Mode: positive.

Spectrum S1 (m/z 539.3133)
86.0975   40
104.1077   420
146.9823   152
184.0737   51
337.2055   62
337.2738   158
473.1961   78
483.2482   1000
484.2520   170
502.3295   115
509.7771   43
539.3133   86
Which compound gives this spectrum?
No confident match or formula. Retention time: 409 s.

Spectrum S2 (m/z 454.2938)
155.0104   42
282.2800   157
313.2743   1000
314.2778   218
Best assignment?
Fragments are those of a lysophosphatidylethanolamine. Mass fits LPE 16:0, C21H44NO7P, as [M+H]+. Retention time: 418 s.
Assigned peaks: 155.0104: C3H8O5P+ | 282.2800: C18H36NO+ | 313.2743: C19H37O3+

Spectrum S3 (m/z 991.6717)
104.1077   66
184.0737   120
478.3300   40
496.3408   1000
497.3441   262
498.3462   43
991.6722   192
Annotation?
Ion formula C48H101N2O14P2+; adduct and structure open. Likely class: Glycerophospholipids. Retention time: 421 s.
Assigned peaks: 104.1077: C5H14NO+ | 184.0737: C5H15NO4P+ | 478.3300: C24H49NO6P+ | 496.3408: C24H51NO7P+ | 991.6722: precursor

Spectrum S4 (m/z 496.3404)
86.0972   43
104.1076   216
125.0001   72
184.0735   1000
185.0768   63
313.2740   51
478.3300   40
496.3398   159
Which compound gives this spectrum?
Fragments are those of a lysophosphatidylcholine. Mass fits LPC 16:0, C24H50NO7P, as [M+H]+. Retention time: 422 s.
Assigned peaks: 86.0972: C5H12N+ | 104.1076: C5H14NO+ | 125.0001: C2H6O4P+ | 184.0735: C5H15NO4P+ | 313.2740: C19H37O3+ | 478.3300: C24H49NO6P+ | 496.3398: precursor

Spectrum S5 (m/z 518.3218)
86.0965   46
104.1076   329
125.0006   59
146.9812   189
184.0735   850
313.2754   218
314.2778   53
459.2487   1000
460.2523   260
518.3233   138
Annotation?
[M+Na]+ of LPC 16:0, C24H50NO7P. Retention time: 423 s.
Assigned peaks: 86.0965: C5H12N+ | 104.1076: C5H14NO+ | 313.2754: C19H37O3+ | 459.2487: C21H41NaO7P+ | 518.3233: precursor

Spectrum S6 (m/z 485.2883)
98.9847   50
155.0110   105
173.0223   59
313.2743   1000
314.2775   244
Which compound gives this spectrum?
[M+H]+ of LPG 16:0, C22H45O9P; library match, given at the level the spectrum supports. Belongs to lysophosphatidylglycerol. Retention time: 425 s.
Assigned peaks: 155.0110: C3H8O5P+ | 173.0223: C3H10O6P+ | 313.2743: C19H37O3+

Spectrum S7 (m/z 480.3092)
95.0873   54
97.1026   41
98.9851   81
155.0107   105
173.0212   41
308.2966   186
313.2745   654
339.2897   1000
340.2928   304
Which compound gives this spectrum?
Lipid: LPE 18:1 (C23H46NO7P, [M+H]+). Retention time: 427 s.
Assigned peaks: 98.9851: H4O4P+ | 155.0107: C3H8O5P+ | 173.0212: C3H10O6P+ | 308.2966: C20H38NO+ | 313.2745: C19H37O3+ | 339.2897: C21H39O3+

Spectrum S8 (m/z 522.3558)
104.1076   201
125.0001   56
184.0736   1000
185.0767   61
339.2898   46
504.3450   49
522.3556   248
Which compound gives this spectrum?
Fragments are those of a lysophosphatidylcholine. Mass fits LPC 18:1, C26H52NO7P, as [M+H]+. Retention time: 431 s.
Assigned peaks: 104.1076: C5H14NO+ | 125.0001: C2H6O4P+ | 184.0736: C5H15NO4P+ | 339.2898: C21H39O3+ | 504.3450: C26H51NO6P+ | 522.3556: precursor

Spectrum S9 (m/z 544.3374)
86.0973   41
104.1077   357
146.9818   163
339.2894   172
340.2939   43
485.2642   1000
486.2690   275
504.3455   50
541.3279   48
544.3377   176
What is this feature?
C26H52NO7P, [M+Na]+: LPC 18:1 or an isomer (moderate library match). Class: lysophosphatidylcholine. Retention time: 431 s.
Assigned peaks: 86.0973: C5H12N+ | 104.1077: C5H14NO+ | 146.9818: C2H5NaO4P+ | 339.2894: C19H40NaO3+ | 485.2642: C23H43NaO7P+

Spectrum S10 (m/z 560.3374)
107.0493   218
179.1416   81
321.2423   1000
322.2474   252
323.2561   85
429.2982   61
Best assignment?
Unassigned. Retention time: 447 s.

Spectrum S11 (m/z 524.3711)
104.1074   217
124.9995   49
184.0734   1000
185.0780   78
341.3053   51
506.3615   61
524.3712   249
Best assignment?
Level 3: LPC 18:0 | C26H54NO7P | [M+H]+. Retention time: 458 s.
Assigned peaks: 104.1074: C5H14NO+ | 124.9995: C2H6O4P+ | 184.0734: C5H15NO4P+ | 341.3053: C21H41O3+ | 506.3615: C26H53NO6P+ | 524.3712: precursor

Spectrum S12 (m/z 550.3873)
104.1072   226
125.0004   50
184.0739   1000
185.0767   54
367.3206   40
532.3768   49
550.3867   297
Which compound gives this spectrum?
lysophosphatidylcholine; LPC 20:1; C28H56NO7P; [M+H]+. Retention time: 467 s.
Assigned peaks: 104.1072: C5H14NO+ | 125.0004: C2H6O4P+ | 184.0739: C5H15NO4P+ | 532.3768: C28H55NO6P+ | 550.3867: precursor

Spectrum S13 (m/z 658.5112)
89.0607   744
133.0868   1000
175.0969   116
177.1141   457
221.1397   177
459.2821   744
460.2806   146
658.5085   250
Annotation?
Likely formula C33H68O11 ([M+NH4]+, ion C33H72NO11+). Likely class: Organooxygen compounds. Retention time: 485 s.
Assigned peaks: 89.0607: C4H9O2+ | 133.0868: C6H13O3+ | 175.0969: C8H15O4+ | 221.1397: C10H21O5+ | 459.2821: C20H43O11+ | 658.5085: precursor
Candidates for C33H68O11 [M+NH4]+, with the chance of each: CCCCCCCCCCCC(C)OCCOCCOCCOCCOCCOCCOCCOCCOCCOCCO: 0.13 | C13-Alcohol-10-ethoxylate, CCCCCCCCCCCCCOCCOCCOCCOCCOCCOCCOCCOCCOCCOCCO: 0.11 | other: 0.76

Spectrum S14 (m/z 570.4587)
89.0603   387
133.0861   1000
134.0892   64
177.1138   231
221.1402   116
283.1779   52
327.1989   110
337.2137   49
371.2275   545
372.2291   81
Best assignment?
Likely formula C29H60O9 ([M+NH4]+, ion C29H64NO9+). Likely class: Organooxygen compounds. Retention time: 487 s.
Assigned peaks: 89.0603: C4H9O2+ | 133.0861: C6H13O3+
Candidates for C29H60O9 [M+NH4]+, with the chance of each: CCCCCCCCCCCC(C)OCCOCCOCCOCCOCCOCCOCCOCCO: 0.26 | CCCCCCCCCCCCCOCCOCCOCCOCCOCCOCCOCCOCCO: 0.14 | CCCCCCCCCCC(CC)OCCOCCOCCOCCOCCOCCOCCOCCO (in silico): 0.04 | CCCCCCC(CCCCCC)OCCOCCOCCOCCOCCOCCOCCOCCO (in silico): 0.03 | other: 0.53

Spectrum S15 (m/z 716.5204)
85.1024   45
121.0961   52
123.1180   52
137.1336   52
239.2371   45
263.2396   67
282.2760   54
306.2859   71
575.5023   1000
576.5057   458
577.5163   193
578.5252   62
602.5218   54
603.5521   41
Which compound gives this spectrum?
PE 34:2, C39H74NO8P, [M+H]+; phosphatidylethanolamine by its class-specific fragments. Retention time: 564 s.
Assigned peaks: 85.1024: C6H13+ | 123.1180: C9H15+ | 137.1336: C10H17+ | 239.2371: C16H31O+

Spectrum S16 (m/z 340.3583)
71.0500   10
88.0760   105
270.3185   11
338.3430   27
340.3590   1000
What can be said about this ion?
Likely formula C22H45NO ([M+H]+, ion C22H46NO+). Retention time: 600 s.
Assigned peaks: 71.0500: C4H7O+ | 88.0760: C4H10NO+ | 340.3590: precursor
Candidates for C22H45NO [M+H]+, with the chance of each: N-octadecylbutanamide, CCCCCCCCCCCCCCCCCCNC(=O)CCC: 0.35 | 4-octadecylmorpholine, CCCCCCCCCCCCCCCCCCN1CCOCC1: 0.04 | Docosanamide, CCCCCCCCCCCCCCCCCCCCCC(N)=O: 0.04 | 2-methyl-N-octadecylpropanamide, CCCCCCCCCCCCCCCCCCNC(=O)C(C)C: 0.03 | other: 0.54

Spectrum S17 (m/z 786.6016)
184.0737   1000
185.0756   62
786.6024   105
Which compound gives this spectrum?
Fragments are those of a phosphatidylcholine. Mass fits PC 36:2, C44H84NO8P, as [M+H]+. Retention time: 624 s.
Assigned peaks: 184.0737: C5H15NO4P+ | 786.6024: precursor

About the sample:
Source given for the study: food metagenome
Instrument: maXis
Extract: ethanol-water (19:1)
Food category: food_source_plant
Material: Bamboo_shoots_cooked_fat_added_in_cooking
Method: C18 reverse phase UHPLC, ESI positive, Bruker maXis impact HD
Setting: solid material, frozen
Data set: GFOP - Food - Beverage - Data set 1
Tags: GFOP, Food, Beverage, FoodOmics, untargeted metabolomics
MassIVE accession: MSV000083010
